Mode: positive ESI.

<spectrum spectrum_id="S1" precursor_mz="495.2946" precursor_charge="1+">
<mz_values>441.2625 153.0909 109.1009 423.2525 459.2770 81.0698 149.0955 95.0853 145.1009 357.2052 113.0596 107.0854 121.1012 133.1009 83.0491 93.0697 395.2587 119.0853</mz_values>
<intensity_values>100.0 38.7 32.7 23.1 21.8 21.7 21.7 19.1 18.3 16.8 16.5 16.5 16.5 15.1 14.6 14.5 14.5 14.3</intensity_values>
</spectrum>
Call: The ion is C27H43O8+. Observed at 9.5 min.
Peaks: m/z 441.2625 C27H37O5+ (loss of 3 H2O) | m/z 423.2525 C27H35O4+ (loss of H8O4) | m/z 395.2587 C26H35O3+ | m/z 153.0909 C9H13O2+ | m/z 149.0955 C10H13O+ | m/z 119.0853 C9H11+ | m/z 113.0596 C6H9O2+ | m/z 109.1009 C8H13+ | m/z 107.0854 C8H11+ | m/z 95.0853 C7H11+ | m/z 93.0697 C7H9+ | m/z 83.0491 C5H7O+ | m/z 81.0698 C6H9+

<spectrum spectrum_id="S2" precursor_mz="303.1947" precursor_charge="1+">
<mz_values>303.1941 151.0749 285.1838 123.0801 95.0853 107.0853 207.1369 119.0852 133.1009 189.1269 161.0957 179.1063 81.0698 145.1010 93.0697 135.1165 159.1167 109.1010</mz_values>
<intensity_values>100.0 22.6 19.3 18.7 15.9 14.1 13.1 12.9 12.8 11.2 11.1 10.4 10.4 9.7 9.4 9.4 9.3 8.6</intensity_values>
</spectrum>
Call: The ion is C19H27O3+. Observed at 9.5 min.
Peaks: m/z 303.1941 precursor | m/z 285.1838 C19H25O2+ (loss of H2O) | m/z 207.1369 C13H19O2+ (loss of C6H8O) | m/z 189.1269 C13H17O+ | m/z 179.1063 C11H15O2+ | m/z 161.0957 C11H13O+ | m/z 159.1167 C12H15+ | m/z 151.0749 C9H11O2+ | m/z 135.1165 C10H15+ | m/z 123.0801 C8H11O+ | m/z 119.0852 C9H11+ | m/z 109.1010 C8H13+ | m/z 107.0853 C8H11+ | m/z 95.0853 C7H11+ | m/z 93.0697 C7H9+ | m/z 81.0698 C6H9+

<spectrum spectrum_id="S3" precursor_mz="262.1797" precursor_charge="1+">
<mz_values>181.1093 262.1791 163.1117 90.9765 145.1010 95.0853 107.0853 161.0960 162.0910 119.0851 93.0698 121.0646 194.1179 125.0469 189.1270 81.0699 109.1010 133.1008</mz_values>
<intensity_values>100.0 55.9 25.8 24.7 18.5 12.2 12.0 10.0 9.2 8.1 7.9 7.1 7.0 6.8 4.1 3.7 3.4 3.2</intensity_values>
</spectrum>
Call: The ion is C16H24NO2+. Observed at 9.6 min.
Peaks: m/z 262.1791 precursor | m/z 194.1179 C11H16NO2+ (loss of C5H8) | m/z 189.1270 C13H17O+ (loss of C3H7NO) | m/z 181.1093 C10H15NO2+• | m/z 163.1117 C11H15O+ (loss of C5H9NO) | m/z 162.0910 C10H12NO+ | m/z 161.0960 C11H13O+ | m/z 121.0646 C8H9O+ | m/z 119.0851 C9H11+ | m/z 107.0853 C8H11+ | m/z 95.0853 C7H11+ | m/z 93.0698 C7H9+

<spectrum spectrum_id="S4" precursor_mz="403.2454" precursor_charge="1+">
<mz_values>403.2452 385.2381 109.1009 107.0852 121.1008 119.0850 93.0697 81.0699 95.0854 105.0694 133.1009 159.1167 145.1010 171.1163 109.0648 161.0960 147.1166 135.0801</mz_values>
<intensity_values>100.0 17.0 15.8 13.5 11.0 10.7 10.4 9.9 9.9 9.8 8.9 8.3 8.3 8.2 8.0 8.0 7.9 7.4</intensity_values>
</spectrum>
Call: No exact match. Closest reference: Resibufogenin, CC12CCC(O)CC1CCC1C2CCC2(C)C(c3ccc(=O)oc3)CC3OC312 ([M+H]+ 385.2373), shifted by +18.0106 (+H2O). That gives C24H35O5+. Treat the relationship as a lead only. Observed at 9.6 min.
Peaks: m/z 403.2452 precursor | m/z 385.2381 C24H33O4+ (loss of H2O) | m/z 171.1163 C13H15+ | m/z 161.0960 C11H13O+ | m/z 159.1167 C12H15+ | m/z 147.1166 C11H15+ | m/z 135.0801 C9H11O+ | m/z 119.0850 C9H11+ | m/z 109.1009 C8H13+ | m/z 109.0648 C7H9O+ | m/z 107.0852 C8H11+ | m/z 105.0694 C8H9+ | m/z 95.0854 C7H11+ | m/z 93.0697 C7H9+ | m/z 81.0699 C6H9+

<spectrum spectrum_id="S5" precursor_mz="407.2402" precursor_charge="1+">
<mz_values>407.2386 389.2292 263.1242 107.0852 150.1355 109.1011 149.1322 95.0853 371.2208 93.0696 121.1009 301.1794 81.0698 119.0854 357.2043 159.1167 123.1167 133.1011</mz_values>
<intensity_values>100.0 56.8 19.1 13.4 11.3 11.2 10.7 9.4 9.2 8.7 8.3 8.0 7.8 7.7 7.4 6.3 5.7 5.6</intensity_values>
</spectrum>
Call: C21H36NaO6+; most likely C21H36O6 as [M+Na]+. No structure assigned. Observed at 9.7 min.
Peaks: m/z 407.2386 precursor | m/z 389.2292 C21H34NaO5+ (loss of H2O) | m/z 301.1794 C19H25O3+ | m/z 263.1242 C13H20NaO4+ | m/z 159.1167 C12H15+ | m/z 149.1322 C11H17+ | m/z 123.1167 C9H15+ | m/z 119.0854 C9H11+ | m/z 109.1011 C8H13+ | m/z 107.0852 C8H11+ | m/z 95.0853 C7H11+ | m/z 93.0696 C7H9+ | m/z 81.0698 C6H9+

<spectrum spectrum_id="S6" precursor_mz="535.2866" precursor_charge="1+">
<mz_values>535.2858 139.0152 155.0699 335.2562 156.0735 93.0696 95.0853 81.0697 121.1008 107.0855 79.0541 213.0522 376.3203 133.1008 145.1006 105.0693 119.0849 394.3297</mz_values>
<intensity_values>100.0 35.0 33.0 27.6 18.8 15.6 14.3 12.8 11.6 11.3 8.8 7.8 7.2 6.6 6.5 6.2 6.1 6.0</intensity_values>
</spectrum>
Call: C27H44NaO9+; most likely C27H44O9 as [M+Na]+. No structure assigned. Another ion of the same compound would help confirm this. Observed at 9.8 min.
Peaks: m/z 535.2858 precursor | m/z 213.0522 C11H10NaO3+ | m/z 155.0699 C8H11O3+ | m/z 119.0849 C9H11+ | m/z 107.0855 C8H11+ | m/z 105.0693 C8H9+ | m/z 95.0853 C7H11+ | m/z 93.0696 C7H9+ | m/z 81.0697 C6H9+ | m/z 79.0541 C6H7+

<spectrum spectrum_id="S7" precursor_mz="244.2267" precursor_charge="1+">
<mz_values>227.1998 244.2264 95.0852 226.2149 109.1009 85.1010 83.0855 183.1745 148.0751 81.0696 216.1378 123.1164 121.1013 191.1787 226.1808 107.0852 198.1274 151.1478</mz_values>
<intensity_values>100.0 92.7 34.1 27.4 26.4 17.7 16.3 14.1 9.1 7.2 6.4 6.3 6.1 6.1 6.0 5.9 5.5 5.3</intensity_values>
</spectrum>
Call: The ion is C14H30NO2+. Class: Organonitrogen compounds. Observed at 9.8 min.
Peaks: m/z 244.2264 precursor | m/z 227.1998 C14H27O2+ (loss of NH3) | m/z 191.1787 C14H23+ (loss of 2 H2O + NH3) | m/z 183.1745 C12H23O+ (loss of C2H7NO) | m/z 151.1478 C11H19+ (loss of C3H11NO2) | m/z 123.1164 C9H15+ | m/z 109.1009 C8H13+ | m/z 107.0852 C8H11+ | m/z 95.0852 C7H11+ | m/z 85.1010 C6H13+ | m/z 83.0855 C6H11+ | m/z 81.0696 C6H9+

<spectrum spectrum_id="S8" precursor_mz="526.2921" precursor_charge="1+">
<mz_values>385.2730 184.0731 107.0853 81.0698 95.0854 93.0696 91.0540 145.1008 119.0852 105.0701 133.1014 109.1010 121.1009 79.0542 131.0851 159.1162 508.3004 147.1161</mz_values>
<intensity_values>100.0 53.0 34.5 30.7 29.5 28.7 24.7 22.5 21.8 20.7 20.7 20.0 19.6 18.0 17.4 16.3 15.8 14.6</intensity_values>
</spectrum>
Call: The ion is C27H45NO7P+. Class: Glycerophospholipids. Observed at 9.9 min.
Peaks: m/z 385.2730 C25H37O3+ | m/z 184.0731 C5H15NO4P+ | m/z 159.1162 C12H15+ | m/z 147.1161 C11H15+ | m/z 131.0851 C10H11+ | m/z 119.0852 C9H11+ | m/z 109.1010 C8H13+ | m/z 107.0853 C8H11+ | m/z 105.0701 C8H9+ | m/z 95.0854 C7H11+ | m/z 93.0696 C7H9+ | m/z 91.0540 C7H7+ | m/z 81.0698 C6H9+ | m/z 79.0542 C6H7+

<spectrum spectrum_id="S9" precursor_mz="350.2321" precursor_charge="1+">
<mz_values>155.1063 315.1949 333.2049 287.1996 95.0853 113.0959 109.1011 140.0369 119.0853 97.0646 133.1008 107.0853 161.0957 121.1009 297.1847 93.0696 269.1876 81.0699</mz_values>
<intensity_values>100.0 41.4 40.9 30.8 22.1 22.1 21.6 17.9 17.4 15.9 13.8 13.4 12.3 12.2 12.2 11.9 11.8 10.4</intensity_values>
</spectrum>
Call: C20H32NO4+; most likely C20H28O4 as [M+NH4]+. No structure assigned. Observed at 9.9 min.
Peaks: m/z 333.2049 C20H29O4+ (loss of NH3) | m/z 315.1949 C20H27O3+ (loss of H2O + NH3) | m/z 297.1847 C20H25O2+ (loss of 2 H2O + NH3) | m/z 287.1996 C19H27O2+ (loss of CH5NO2) | m/z 161.0957 C11H13O+ | m/z 155.1063 C9H15O2+ | m/z 119.0853 C9H11+ | m/z 113.0959 C7H13O+ | m/z 109.1011 C8H13+ | m/z 107.0853 C8H11+ | m/z 97.0646 C6H9O+ | m/z 95.0853 C7H11+ | m/z 93.0696 C7H9+ | m/z 81.0699 C6H9+

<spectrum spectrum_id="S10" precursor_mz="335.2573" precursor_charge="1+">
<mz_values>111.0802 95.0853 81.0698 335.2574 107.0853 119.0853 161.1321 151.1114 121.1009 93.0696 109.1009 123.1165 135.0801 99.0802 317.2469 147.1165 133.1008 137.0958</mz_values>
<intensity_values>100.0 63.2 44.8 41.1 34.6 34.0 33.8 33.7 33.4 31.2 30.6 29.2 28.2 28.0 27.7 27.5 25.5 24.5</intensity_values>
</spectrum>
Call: Level 3: related to the [M+H]+ ion of Dihydrotestosterone, CC12CCC3C(CCC4CC(=O)CCC43C)C1CCC2O, with +C2H4O (+44.0262 Da). That gives C21H34O3 ([M+H]+). Treat the relationship as a lead only. Observed at 10.1 min.
Peaks: m/z 335.2574 precursor | m/z 317.2469 C21H33O2+ (loss of H2O) | m/z 161.1321 C12H17+ | m/z 151.1114 C10H15O+ | m/z 147.1165 C11H15+ | m/z 137.0958 C9H13O+ | m/z 135.0801 C9H11O+ | m/z 123.1165 C9H15+ | m/z 119.0853 C9H11+ | m/z 111.0802 C7H11O+ | m/z 109.1009 C8H13+ | m/z 107.0853 C8H11+ | m/z 99.0802 C6H11O+ | m/z 95.0853 C7H11+ | m/z 93.0696 C7H9+ | m/z 81.0698 C6H9+

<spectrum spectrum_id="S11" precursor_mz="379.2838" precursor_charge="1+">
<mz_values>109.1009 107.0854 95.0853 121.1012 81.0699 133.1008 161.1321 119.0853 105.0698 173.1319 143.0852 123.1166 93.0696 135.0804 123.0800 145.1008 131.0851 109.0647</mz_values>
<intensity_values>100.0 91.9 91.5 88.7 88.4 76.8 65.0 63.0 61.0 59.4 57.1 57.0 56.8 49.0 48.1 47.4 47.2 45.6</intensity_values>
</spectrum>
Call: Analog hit: Sterebin A | CC(=O)C=CC1C(C)(O)C(O)C(O)C2C(C)(C)CCCC21C | [M+H]+ | delta +68.0626 | +C5H8. Formula C23H38O4, [M+H]+. The formula is firmer than the structure. Observed at 10.1 min.
Peaks: m/z 173.1319 C13H17+ | m/z 161.1321 C12H17+ | m/z 135.0804 C9H11O+ | m/z 131.0851 C10H11+ | m/z 123.1166 C9H15+ | m/z 123.0800 C8H11O+ | m/z 119.0853 C9H11+ | m/z 109.1009 C8H13+ | m/z 109.0647 C7H9O+ | m/z 107.0854 C8H11+ | m/z 105.0698 C8H9+ | m/z 95.0853 C7H11+ | m/z 93.0696 C7H9+ | m/z 81.0699 C6H9+

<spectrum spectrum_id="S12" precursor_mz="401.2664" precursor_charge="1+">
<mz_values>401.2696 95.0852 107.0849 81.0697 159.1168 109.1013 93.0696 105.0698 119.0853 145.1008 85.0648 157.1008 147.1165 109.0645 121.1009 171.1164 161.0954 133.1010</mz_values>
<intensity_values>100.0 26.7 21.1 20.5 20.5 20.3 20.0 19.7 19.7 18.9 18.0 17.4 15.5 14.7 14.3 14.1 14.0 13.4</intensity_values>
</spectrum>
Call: The ion is C25H37O4+. Observed at 10.2 min.
Peaks: m/z 401.2696 precursor | m/z 171.1164 C13H15+ | m/z 161.0954 C11H13O+ | m/z 159.1168 C12H15+ | m/z 157.1008 C12H13+ | m/z 147.1165 C11H15+ | m/z 119.0853 C9H11+ | m/z 109.1013 C8H13+ | m/z 109.0645 C7H9O+ | m/z 107.0849 C8H11+ | m/z 105.0698 C8H9+ | m/z 95.0852 C7H11+ | m/z 93.0696 C7H9+ | m/z 85.0648 C5H9O+ | m/z 81.0697 C6H9+

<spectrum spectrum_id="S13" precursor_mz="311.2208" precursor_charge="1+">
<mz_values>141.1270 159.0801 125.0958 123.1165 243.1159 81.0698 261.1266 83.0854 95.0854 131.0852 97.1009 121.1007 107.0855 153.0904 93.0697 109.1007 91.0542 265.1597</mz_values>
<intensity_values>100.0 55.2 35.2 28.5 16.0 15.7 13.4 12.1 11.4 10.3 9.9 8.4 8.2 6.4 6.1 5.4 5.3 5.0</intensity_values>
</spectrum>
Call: Tentative composition C18H31O4+. Observed at 10.2 min.
Peaks: m/z 159.0801 C11H11O+ | m/z 153.0904 C9H13O2+ | m/z 141.1270 C9H17O+ | m/z 131.0852 C10H11+ | m/z 125.0958 C8H13O+ | m/z 123.1165 C9H15+ | m/z 109.1007 C8H13+ | m/z 107.0855 C8H11+ | m/z 97.1009 C7H13+ | m/z 95.0854 C7H11+ | m/z 93.0697 C7H9+ | m/z 91.0542 C7H7+ | m/z 83.0854 C6H11+ | m/z 81.0698 C6H9+

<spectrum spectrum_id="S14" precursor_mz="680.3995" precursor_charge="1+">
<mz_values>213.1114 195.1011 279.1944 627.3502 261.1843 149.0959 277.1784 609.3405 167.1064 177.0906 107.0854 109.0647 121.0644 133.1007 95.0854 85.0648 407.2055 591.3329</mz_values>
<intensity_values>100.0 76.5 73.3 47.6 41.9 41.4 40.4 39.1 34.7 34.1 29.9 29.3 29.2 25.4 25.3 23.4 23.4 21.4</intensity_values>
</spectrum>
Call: C36H58NO11+; most likely C36H54O11 as [M+NH4]+. No structure assigned. Observed at 10.3 min.
Peaks: m/z 627.3502 C36H51O9+ (loss of 2 H2O + NH3) | m/z 609.3405 C36H49O8+ (loss of H9NO3) | m/z 591.3329 C36H47O7+ (loss of H11NO4) | m/z 407.2055 C22H31O7+ | m/z 279.1944 C17H27O3+ | m/z 277.1784 C17H25O3+ | m/z 261.1843 C17H25O2+ | m/z 213.1114 C11H17O4+ | m/z 195.1011 C11H15O3+ | m/z 177.0906 C11H13O2+ | m/z 167.1064 C10H15O2+ | m/z 149.0959 C10H13O+ | m/z 121.0644 C8H9O+ | m/z 109.0647 C7H9O+ | m/z 107.0854 C8H11+ | m/z 95.0854 C7H11+ | m/z 85.0648 C5H9O+
Possible structures for C36H54O11 [M+NH4]+ (probability): CCCCC1(OC(=O)CCC(=O)O)CCC2(CCC(C)C(CC=C(C)C=CC(O)C(C)C=CC(=O)O)O2)OC1CCC(C)=CC(=O)O 0.29 | none of these 0.71

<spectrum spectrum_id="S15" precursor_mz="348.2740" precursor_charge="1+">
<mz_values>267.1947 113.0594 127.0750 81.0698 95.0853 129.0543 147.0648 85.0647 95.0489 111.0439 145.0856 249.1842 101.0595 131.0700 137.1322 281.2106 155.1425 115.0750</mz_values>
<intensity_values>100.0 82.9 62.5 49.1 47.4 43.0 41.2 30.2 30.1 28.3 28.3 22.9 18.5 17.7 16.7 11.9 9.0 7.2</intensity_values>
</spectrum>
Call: C18H38NO5+; most likely C18H34O5 as [M+NH4]+. No structure assigned. Observed at 10.3 min.
Peaks: m/z 281.2106 C17H29O3+ (loss of CH9NO2) | m/z 267.1947 C16H27O3+ (loss of C2H11NO2) | m/z 249.1842 C16H25O2+ (loss of C2H13NO3) | m/z 155.1425 C10H19O+ | m/z 147.0648 C6H11O4+ | m/z 137.1322 C10H17+ | m/z 131.0700 C6H11O3+ | m/z 129.0543 C6H9O3+ | m/z 127.0750 C7H11O2+ | m/z 115.0750 C6H11O2+ | m/z 113.0594 C6H9O2+ | m/z 111.0439 C6H7O2+ | m/z 101.0595 C5H9O2+ | m/z 95.0853 C7H11+ | m/z 95.0489 C6H7O+ | m/z 85.0647 C5H9O+ | m/z 81.0698 C6H9+

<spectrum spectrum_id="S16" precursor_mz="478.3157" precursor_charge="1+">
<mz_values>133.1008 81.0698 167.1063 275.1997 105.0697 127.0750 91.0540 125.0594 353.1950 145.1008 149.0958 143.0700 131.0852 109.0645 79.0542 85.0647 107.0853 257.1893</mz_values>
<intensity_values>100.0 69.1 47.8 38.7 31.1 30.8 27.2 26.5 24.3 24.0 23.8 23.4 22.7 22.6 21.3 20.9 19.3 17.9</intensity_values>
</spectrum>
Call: The ion is C27H44NO6+. Observed at 10.3 min.
Peaks: m/z 353.1950 C19H29O6+ | m/z 275.1997 C18H27O2+ | m/z 257.1893 C18H25O+ | m/z 167.1063 C10H15O2+ | m/z 149.0958 C10H13O+ | m/z 143.0700 C7H11O3+ | m/z 131.0852 C10H11+ | m/z 127.0750 C7H11O2+ | m/z 125.0594 C7H9O2+ | m/z 109.0645 C7H9O+ | m/z 107.0853 C8H11+ | m/z 105.0697 C8H9+ | m/z 91.0540 C7H7+ | m/z 85.0647 C5H9O+ | m/z 81.0698 C6H9+ | m/z 79.0542 C6H7+

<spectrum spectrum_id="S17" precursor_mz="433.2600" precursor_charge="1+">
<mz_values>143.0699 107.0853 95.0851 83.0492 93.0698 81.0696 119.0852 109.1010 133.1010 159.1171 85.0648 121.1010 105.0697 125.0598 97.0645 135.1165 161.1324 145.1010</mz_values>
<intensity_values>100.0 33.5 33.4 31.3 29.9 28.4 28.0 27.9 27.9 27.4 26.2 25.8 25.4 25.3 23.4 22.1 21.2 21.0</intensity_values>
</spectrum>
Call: Formula only (level 4): C25H36O6, [M+H]+. Observed at 10.4 min.
Peaks: m/z 161.1324 C12H17+ | m/z 159.1171 C12H15+ | m/z 143.0699 C7H11O3+ | m/z 135.1165 C10H15+ | m/z 125.0598 C7H9O2+ | m/z 119.0852 C9H11+ | m/z 109.1010 C8H13+ | m/z 107.0853 C8H11+ | m/z 105.0697 C8H9+ | m/z 97.0645 C6H9O+ | m/z 95.0851 C7H11+ | m/z 93.0698 C7H9+ | m/z 85.0648 C5H9O+ | m/z 83.0492 C5H7O+ | m/z 81.0696 C6H9+

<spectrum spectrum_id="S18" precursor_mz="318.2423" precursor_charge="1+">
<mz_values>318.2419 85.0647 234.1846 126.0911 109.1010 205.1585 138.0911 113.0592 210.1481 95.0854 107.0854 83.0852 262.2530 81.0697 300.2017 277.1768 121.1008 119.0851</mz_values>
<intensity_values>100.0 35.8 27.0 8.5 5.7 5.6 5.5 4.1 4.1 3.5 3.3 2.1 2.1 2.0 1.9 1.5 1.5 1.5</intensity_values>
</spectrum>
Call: The ion is C20H32NO2+. Observed at 10.4 min.
Peaks: m/z 318.2419 precursor | m/z 262.2530 C18H32N+ (loss of C2O2) | m/z 234.1846 C15H24NO+ (loss of C5H8O) | m/z 210.1481 C12H20NO2+ | m/z 205.1585 C14H21O+ | m/z 138.0911 C8H12NO+ | m/z 126.0911 C7H12NO+ | m/z 119.0851 C9H11+ | m/z 113.0592 C6H9O2+ | m/z 109.1010 C8H13+ | m/z 107.0854 C8H11+ | m/z 95.0854 C7H11+ | m/z 85.0647 C5H9O+ | m/z 83.0852 C6H11+ | m/z 81.0697 C6H9+

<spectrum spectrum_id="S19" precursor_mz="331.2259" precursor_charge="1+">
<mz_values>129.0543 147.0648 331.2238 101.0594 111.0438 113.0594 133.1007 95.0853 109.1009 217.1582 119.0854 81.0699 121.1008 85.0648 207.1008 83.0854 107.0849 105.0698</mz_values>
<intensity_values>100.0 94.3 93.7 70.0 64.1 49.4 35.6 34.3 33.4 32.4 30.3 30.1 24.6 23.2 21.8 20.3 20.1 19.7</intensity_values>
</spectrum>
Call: The ion is C21H31O3+. Observed at 10.4 min.
Peaks: m/z 331.2238 precursor | m/z 217.1582 C15H21O+ | m/z 207.1008 C12H15O3+ | m/z 129.0543 C6H9O3+ | m/z 119.0854 C9H11+ | m/z 113.0594 C6H9O2+ | m/z 111.0438 C6H7O2+ | m/z 109.1009 C8H13+ | m/z 107.0849 C8H11+ | m/z 105.0698 C8H9+ | m/z 101.0594 C5H9O2+ | m/z 95.0853 C7H11+ | m/z 85.0648 C5H9O+ | m/z 83.0854 C6H11+ | m/z 81.0699 C6H9+

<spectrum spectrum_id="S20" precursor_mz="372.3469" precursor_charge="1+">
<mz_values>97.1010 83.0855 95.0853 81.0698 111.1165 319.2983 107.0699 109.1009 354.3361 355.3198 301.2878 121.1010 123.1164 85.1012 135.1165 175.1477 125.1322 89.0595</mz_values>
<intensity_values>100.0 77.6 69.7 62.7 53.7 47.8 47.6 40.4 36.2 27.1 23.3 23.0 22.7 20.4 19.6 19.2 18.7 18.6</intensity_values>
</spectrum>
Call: The ion is C22H46NO3+. Observed at 10.5 min.
Peaks: m/z 355.3198 C22H43O3+ (loss of NH3) | m/z 354.3361 C22H44NO2+ (loss of H2O) | m/z 319.2983 C22H39O+ (loss of 2 H2O + NH3) | m/z 301.2878 C22H37+ (loss of H9NO3) | m/z 175.1477 C13H19+ | m/z 135.1165 C10H15+ | m/z 125.1322 C9H17+ | m/z 123.1164 C9H15+ | m/z 111.1165 C8H15+ | m/z 109.1009 C8H13+ | m/z 107.0699 C4H11O3+ | m/z 97.1010 C7H13+ | m/z 95.0853 C7H11+ | m/z 85.1012 C6H13+ | m/z 83.0855 C6H11+ | m/z 81.0698 C6H9+

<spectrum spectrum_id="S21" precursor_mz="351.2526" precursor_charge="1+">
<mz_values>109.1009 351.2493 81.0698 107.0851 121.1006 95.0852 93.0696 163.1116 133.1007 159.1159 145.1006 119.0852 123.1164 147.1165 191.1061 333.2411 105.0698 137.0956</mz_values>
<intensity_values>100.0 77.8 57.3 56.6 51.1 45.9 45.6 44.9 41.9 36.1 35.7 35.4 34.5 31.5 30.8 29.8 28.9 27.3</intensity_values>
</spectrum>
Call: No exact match. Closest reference: FA 20:3 ([M+H]+ 307.2632), shifted by +43.9898 (+CO2). That gives C21H34O4 ([M+H]+). The formula is firmer than the structure. Observed at 10.5 min.
Peaks: m/z 351.2493 precursor | m/z 333.2411 C21H33O3+ (loss of H2O) | m/z 191.1061 C12H15O2+ | m/z 163.1116 C11H15O+ | m/z 159.1159 C12H15+ | m/z 147.1165 C11H15+ | m/z 137.0956 C9H13O+ | m/z 123.1164 C9H15+ | m/z 119.0852 C9H11+ | m/z 109.1009 C8H13+ | m/z 107.0851 C8H11+ | m/z 105.0698 C8H9+ | m/z 95.0852 C7H11+ | m/z 93.0696 C7H9+ | m/z 81.0698 C6H9+

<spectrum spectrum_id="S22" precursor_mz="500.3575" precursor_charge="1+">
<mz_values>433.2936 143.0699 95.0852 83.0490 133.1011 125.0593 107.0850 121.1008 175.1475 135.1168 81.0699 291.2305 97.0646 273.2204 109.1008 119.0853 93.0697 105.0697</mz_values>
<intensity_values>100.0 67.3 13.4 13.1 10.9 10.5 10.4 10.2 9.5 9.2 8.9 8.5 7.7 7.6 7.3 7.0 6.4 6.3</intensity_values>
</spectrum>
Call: C27H50NO7+; most likely C27H46O7 as [M+NH4]+. No structure assigned. Observed at 10.5 min.
Peaks: m/z 433.2936 C26H41O5+ (loss of CH9NO2) | m/z 291.2305 C19H31O2+ | m/z 273.2204 C19H29O+ | m/z 175.1475 C13H19+ | m/z 143.0699 C7H11O3+ | m/z 135.1168 C10H15+ | m/z 125.0593 C7H9O2+ | m/z 119.0853 C9H11+ | m/z 109.1008 C8H13+ | m/z 107.0850 C8H11+ | m/z 105.0697 C8H9+ | m/z 97.0646 C6H9O+ | m/z 95.0852 C7H11+ | m/z 93.0697 C7H9+ | m/z 83.0490 C5H7O+ | m/z 81.0699 C6H9+

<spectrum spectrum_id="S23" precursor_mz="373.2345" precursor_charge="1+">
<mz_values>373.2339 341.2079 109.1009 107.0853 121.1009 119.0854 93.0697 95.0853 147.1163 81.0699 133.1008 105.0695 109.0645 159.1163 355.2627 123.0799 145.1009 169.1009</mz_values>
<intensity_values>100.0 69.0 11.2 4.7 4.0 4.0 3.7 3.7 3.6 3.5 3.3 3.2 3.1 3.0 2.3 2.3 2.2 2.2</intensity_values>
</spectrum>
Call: C21H34NaO4+; most likely C21H34O4 as [M+Na]+. No structure assigned. Observed at 10.6 min.
Peaks: m/z 373.2339 precursor | m/z 341.2079 C20H30NaO3+ (loss of CH4O) | m/z 159.1163 C12H15+ | m/z 147.1163 C11H15+ | m/z 119.0854 C9H11+ | m/z 109.1009 C8H13+ | m/z 109.0645 C7H9O+ | m/z 107.0853 C8H11+ | m/z 105.0695 C8H9+ | m/z 95.0853 C7H11+ | m/z 93.0697 C7H9+ | m/z 81.0699 C6H9+

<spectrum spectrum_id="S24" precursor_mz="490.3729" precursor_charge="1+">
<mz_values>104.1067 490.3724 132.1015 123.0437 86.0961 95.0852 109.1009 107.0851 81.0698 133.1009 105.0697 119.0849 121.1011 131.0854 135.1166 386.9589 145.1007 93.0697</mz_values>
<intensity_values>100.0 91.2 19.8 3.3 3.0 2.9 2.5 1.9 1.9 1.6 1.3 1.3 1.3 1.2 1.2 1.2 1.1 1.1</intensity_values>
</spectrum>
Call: The ion is C26H52NO7+. Observed at 10.6 min.
Peaks: m/z 490.3724 precursor | m/z 132.1015 C6H14NO2+ | m/z 104.1067 C5H14NO+

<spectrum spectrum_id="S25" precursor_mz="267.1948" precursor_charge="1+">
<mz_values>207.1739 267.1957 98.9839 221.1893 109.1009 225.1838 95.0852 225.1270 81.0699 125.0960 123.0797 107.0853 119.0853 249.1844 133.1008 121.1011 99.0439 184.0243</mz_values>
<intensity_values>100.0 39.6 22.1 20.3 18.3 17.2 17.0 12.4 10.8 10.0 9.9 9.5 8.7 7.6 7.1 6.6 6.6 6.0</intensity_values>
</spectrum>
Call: The ion is C16H27O3+. Observed at 10.6 min.
Peaks: m/z 267.1957 precursor | m/z 249.1844 C16H25O2+ (loss of H2O) | m/z 225.1838 C14H25O2+ (loss of C2H2O) | m/z 221.1893 C15H25O+ (loss of CH2O2) | m/z 207.1739 C14H23O+ (loss of C2H4O2) | m/z 125.0960 C8H13O+ | m/z 123.0797 C8H11O+ | m/z 119.0853 C9H11+ | m/z 109.1009 C8H13+ | m/z 107.0853 C8H11+ | m/z 99.0439 C5H7O2+ | m/z 95.0852 C7H11+ | m/z 81.0699 C6H9+

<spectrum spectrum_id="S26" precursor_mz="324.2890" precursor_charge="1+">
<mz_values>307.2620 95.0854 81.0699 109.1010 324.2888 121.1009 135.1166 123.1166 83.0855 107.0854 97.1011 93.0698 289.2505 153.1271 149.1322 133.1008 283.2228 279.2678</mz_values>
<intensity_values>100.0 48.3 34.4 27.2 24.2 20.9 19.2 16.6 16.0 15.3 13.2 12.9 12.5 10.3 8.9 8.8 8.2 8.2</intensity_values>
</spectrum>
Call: The ion is C20H38NO2+. Observed at 10.7 min.
Peaks: m/z 324.2888 precursor | m/z 307.2620 C20H35O2+ (loss of NH3) | m/z 279.2678 C19H35O+ (loss of CH3NO) | m/z 153.1271 C10H17O+ | m/z 149.1322 C11H17+ | m/z 135.1166 C10H15+ | m/z 123.1166 C9H15+ | m/z 109.1010 C8H13+ | m/z 107.0854 C8H11+ | m/z 97.1011 C7H13+ | m/z 95.0854 C7H11+ | m/z 93.0698 C7H9+ | m/z 83.0855 C6H11+ | m/z 81.0699 C6H9+

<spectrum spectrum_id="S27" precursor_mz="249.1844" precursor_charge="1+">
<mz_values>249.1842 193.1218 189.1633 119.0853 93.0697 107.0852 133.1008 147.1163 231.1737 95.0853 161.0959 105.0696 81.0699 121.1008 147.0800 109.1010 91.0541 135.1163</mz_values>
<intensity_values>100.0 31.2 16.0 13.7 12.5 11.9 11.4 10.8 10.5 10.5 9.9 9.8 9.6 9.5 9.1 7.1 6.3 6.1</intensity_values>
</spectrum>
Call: The ion is C16H25O2+. Observed at 10.7 min.
Peaks: m/z 249.1842 precursor | m/z 231.1737 C16H23O+ (loss of H2O) | m/z 193.1218 C12H17O2+ (loss of C4H8) | m/z 189.1633 C14H21+ (loss of C2H4O2) | m/z 161.0959 C11H13O+ (loss of C5H12O) | m/z 147.1163 C11H15+ | m/z 147.0800 C10H11O+ | m/z 135.1163 C10H15+ | m/z 119.0853 C9H11+ | m/z 109.1010 C8H13+ | m/z 107.0852 C8H11+ | m/z 105.0696 C8H9+ | m/z 95.0853 C7H11+ | m/z 93.0697 C7H9+ | m/z 91.0541 C7H7+ | m/z 81.0699 C6H9+

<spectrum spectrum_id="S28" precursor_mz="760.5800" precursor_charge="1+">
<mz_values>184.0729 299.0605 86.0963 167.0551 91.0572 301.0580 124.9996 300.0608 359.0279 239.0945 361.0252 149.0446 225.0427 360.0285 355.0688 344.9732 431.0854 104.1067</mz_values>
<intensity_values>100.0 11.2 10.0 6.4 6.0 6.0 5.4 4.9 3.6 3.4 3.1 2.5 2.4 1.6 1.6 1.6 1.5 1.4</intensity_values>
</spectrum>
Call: phosphatidylcholine; PC 34:1; C42H82NO8P; [M+H]+. Observed at 10.8 min.
Peaks: m/z 184.0729 C5H15NO4P+ | m/z 124.9996 C2H6O4P+ | m/z 86.0963 C5H12N+

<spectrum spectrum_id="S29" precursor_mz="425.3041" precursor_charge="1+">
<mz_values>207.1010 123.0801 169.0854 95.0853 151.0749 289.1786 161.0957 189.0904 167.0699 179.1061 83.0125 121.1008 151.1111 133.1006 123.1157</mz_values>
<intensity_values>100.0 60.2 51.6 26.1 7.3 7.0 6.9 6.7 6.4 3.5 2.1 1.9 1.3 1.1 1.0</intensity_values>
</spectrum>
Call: The ion is C28H41O3+. Observed at 10.8 min.
Peaks: m/z 289.1786 C18H25O3+ | m/z 207.1010 C12H15O3+ | m/z 189.0904 C12H13O2+ | m/z 169.0854 C9H13O3+ | m/z 167.0699 C9H11O3+ | m/z 161.0957 C11H13O+ | m/z 151.0749 C9H11O2+ | m/z 123.0801 C8H11O+ | m/z 95.0853 C7H11+
